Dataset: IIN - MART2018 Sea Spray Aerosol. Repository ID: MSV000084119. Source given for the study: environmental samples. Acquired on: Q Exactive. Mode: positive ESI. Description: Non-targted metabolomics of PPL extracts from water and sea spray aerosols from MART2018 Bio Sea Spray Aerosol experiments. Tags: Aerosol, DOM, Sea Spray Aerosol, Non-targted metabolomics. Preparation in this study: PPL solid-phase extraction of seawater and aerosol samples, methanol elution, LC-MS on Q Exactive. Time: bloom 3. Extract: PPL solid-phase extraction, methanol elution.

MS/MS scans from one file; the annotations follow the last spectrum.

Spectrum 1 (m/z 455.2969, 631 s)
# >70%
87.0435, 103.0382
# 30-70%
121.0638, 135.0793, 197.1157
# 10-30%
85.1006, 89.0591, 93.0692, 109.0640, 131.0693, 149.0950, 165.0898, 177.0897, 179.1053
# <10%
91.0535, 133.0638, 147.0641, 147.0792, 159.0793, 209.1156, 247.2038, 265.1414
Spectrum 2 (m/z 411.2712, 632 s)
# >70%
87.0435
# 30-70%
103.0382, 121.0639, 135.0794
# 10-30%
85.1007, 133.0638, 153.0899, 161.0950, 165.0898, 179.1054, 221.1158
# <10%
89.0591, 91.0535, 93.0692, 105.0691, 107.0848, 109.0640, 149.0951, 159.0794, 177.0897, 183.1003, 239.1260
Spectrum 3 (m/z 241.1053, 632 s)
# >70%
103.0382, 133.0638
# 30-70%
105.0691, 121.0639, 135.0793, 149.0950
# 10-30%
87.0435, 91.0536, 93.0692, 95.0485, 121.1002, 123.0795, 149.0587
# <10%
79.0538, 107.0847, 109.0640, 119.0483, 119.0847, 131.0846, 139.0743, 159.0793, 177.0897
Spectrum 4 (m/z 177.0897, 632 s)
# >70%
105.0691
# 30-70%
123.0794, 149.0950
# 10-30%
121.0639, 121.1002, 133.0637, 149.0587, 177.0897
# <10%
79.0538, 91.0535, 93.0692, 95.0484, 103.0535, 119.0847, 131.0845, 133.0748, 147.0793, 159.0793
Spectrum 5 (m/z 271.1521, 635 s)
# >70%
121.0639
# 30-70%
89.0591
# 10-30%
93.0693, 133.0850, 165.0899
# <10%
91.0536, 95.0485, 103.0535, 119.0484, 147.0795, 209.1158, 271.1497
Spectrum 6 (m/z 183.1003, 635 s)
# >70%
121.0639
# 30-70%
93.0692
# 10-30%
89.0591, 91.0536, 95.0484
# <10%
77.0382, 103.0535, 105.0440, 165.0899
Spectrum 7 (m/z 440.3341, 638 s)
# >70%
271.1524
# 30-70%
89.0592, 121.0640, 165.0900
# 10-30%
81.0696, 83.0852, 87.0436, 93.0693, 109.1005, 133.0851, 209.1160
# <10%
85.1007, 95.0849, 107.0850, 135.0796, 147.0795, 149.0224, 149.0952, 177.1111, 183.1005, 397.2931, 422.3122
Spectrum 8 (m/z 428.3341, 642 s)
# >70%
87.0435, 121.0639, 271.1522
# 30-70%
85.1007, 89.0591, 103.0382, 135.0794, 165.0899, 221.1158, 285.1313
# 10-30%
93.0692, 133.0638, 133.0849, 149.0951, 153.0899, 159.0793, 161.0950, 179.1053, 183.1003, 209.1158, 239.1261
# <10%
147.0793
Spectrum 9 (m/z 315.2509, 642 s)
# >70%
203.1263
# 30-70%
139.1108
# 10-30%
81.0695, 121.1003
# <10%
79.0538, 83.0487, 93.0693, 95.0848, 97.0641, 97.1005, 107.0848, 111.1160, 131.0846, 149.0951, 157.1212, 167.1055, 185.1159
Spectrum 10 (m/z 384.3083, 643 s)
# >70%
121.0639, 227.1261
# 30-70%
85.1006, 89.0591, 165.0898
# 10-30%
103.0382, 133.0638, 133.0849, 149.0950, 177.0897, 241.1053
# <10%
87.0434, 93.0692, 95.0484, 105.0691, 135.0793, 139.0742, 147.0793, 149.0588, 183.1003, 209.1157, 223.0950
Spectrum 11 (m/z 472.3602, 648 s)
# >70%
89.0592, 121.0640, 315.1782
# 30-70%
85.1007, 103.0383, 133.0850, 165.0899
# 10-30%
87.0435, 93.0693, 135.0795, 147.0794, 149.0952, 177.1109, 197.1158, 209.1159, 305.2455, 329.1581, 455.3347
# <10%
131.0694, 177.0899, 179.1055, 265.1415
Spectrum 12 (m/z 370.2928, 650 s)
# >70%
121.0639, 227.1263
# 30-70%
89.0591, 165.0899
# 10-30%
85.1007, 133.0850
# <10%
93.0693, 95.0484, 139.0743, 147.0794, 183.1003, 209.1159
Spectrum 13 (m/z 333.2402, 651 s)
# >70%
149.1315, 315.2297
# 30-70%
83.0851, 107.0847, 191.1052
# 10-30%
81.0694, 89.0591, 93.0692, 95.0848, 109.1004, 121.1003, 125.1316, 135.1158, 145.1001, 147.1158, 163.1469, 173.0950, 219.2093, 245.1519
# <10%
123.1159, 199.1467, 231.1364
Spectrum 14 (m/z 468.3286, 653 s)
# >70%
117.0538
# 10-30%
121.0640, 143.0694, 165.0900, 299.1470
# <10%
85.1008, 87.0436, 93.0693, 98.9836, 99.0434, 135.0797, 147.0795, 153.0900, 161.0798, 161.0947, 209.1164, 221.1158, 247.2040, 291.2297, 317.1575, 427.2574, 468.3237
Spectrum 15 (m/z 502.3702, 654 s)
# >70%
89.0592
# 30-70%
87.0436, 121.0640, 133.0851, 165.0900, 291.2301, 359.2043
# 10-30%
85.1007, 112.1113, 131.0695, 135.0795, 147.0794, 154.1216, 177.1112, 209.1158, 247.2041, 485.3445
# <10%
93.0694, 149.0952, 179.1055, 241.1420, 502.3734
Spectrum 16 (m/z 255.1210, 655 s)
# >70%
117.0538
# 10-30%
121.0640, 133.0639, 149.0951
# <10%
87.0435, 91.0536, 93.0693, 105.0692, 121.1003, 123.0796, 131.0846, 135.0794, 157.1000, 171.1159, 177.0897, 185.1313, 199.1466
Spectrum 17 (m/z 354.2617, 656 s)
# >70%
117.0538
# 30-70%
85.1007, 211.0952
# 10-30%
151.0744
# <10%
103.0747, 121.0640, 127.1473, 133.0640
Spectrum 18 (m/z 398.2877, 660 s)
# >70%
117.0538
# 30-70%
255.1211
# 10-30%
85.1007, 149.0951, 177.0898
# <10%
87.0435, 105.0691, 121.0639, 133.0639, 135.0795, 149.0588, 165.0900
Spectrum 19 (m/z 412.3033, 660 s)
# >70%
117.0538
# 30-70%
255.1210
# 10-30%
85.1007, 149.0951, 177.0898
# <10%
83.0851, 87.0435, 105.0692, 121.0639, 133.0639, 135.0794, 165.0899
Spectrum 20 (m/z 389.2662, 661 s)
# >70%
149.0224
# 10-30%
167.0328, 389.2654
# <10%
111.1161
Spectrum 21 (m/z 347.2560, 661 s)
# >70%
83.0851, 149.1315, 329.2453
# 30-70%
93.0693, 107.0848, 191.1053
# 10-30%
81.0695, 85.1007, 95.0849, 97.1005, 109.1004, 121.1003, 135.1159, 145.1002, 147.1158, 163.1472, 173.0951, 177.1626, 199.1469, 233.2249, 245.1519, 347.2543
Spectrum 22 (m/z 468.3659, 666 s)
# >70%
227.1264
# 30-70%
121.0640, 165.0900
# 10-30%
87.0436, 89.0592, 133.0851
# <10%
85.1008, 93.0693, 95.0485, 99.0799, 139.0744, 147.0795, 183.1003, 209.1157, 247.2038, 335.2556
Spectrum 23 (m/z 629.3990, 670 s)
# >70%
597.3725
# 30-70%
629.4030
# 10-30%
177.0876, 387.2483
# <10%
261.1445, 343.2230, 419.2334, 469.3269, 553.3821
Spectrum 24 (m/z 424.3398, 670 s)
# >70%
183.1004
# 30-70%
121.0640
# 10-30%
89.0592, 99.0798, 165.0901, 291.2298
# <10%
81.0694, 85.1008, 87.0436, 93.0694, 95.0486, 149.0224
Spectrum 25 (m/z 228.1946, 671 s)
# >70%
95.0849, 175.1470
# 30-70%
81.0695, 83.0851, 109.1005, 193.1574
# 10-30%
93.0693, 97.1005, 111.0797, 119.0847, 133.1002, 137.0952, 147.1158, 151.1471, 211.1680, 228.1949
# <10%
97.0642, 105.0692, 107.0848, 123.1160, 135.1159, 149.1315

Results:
1 (455.2969): Ion C25H43O7+, likely [M+H]+ of C25H42O7; structure open. (p = 0.95).
Ranked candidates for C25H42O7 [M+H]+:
- CCCCCCCCCc1ccc(OCCOCCOCCOCCOCC(=O)O)cc1 (0.43)
- CCC(C)CCC(CC)c1ccc(OCCOCCOCCOCCOCC(=O)O)cc1 (0.07)
- not listed (0.50)
2 (411.2712): Fragments: 135.0794 C9H11O+, 103.0382 C4H7O3+, 87.0435 C4H7O2+. Ion formula C23H39O6+; adduct and structure open. (p = 0.94)
3 (241.1053): Fragment formulas: 133.0638 C9H9O+, 103.0382 C4H7O3+. Ion formula C12H17O5+; adduct and structure open. (p = 0.99)
4 (177.0897): Ion formula C11H13O2+; adduct and structure open. (p = 1.00) Possibly an in-source product of 1.
5 (271.1521): Ion formula C14H23O5+; adduct and structure open. (p = 1.00) Co-elutes with 7, which gives this ion as a fragment: possibly formed in the source.
6 (183.1003): Ion formula C10H15O3+; adduct and structure open. Possibly formed in the source. (p = 1.00)
7 (440.3341): Ion formula probably C25H46NO5+. (p = 0.79)
8 (428.3341): Ion formula C24H46NO5+; adduct and structure open. (p = 1.00)
9 (315.2509): Dibutyl sebacate, C18H34O4, [M+H]+, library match (level 2). SMILES CCCCOC(=O)CCCCCCCCC(=O)OCCCC
10 (384.3083): Peaks explained: 227.1261 C12H19O4+, 177.0897 C11H13O2+, 165.0898 C10H13O2+, 149.0950 C10H13O+, 121.0639 C8H9O+, 85.1006 C6H13+. Ion C22H42NO4+, likely [M+NH4]+ of C22H38O4; structure open. (p = 0.93).
Ranked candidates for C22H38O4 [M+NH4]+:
- 2-[2-(2-decoxyethoxy)ethoxy]ethoxybenzene, CCCCCCCCCCOCCOCCOCCOc1ccccc1 (0.11)
- not listed (0.89)
11 (472.3602): Ion formula C26H50NO6+; adduct and structure open. (p = 1.00)
12 (370.2928): Ion C21H40NO4+, likely [M+NH4]+ of C21H36O4; structure open. Likely class: Phenol ethers.
Ranked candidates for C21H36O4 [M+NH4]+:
- CCCCCCC(C)(C)c1ccc(OCCOCCOCCO)cc1 (0.29)
- not listed (0.71)
13 (333.2402): Ion formula C21H33O3+; adduct and structure open. (p = 1.00).
Ranked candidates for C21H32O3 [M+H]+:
- Demethylincisterol A3, CC(C)C(C)C=CC(C)C1CCC2C3=CC(=O)OC3(O)CCC21C (0.32)
- Fusariumin C, CCC(C)C(C)C=CC(C)C1CCC2=C(C(=O)O)C(=O)CCC21C (0.05)
- not listed (0.63)
14 (468.3286): Ion formula C26H46NO6+; adduct and structure open. This ion alone may not settle the call.
15 (502.3702): Ion formula C27H52NO7+; adduct and structure open. Likely class: Benzene and substituted derivatives. (p = 1.00)
16 (255.1210): Ion formula C13H19O5+; adduct and structure open.
17 (354.2617): Ion formula C20H36NO4+; adduct and structure open.
18 (398.2877): Ion formula C22H40NO5+; adduct and structure open. (p = 1.00)
19 (412.3033): Ion formula C23H42NO5+; adduct and structure open. (p = 0.99)
20 (389.2662): Ion formula C24H37O4+; adduct and structure open. Likely class: Benzene and substituted derivatives. (p = 0.99)
21 (347.2560): Ion formula C22H35O3+; adduct and structure open. (p = 1.00).
Ranked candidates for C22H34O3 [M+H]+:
- Demethylincisterol A4, CCC(C=CC(C)C1CCC2C3=CC(=O)OC3(O)CCC21C)C(C)C (0.28)
- Demethylincisterol A5, CC(=CC(C)C1CCC2C3=CC(=O)OC3(O)CCC21C)C(C)C(C)C (0.05)
- not listed (0.67)
22 (468.3659): Ion C27H50NO5+, likely [M+NH4]+ of C27H46O5; structure open. Likely class: Benzene and substituted derivatives.
23 (629.3990): Ion C35H58NaO8+, likely [M+Na]+ of C35H58O8; structure open. (p = 0.98)
24 (424.3398): Ion formula probably C25H46NO4+.
25 (228.1946): Ion formula C13H26NO2+; adduct and structure open. Likely class: Fatty Acyls. (p = 1.00)
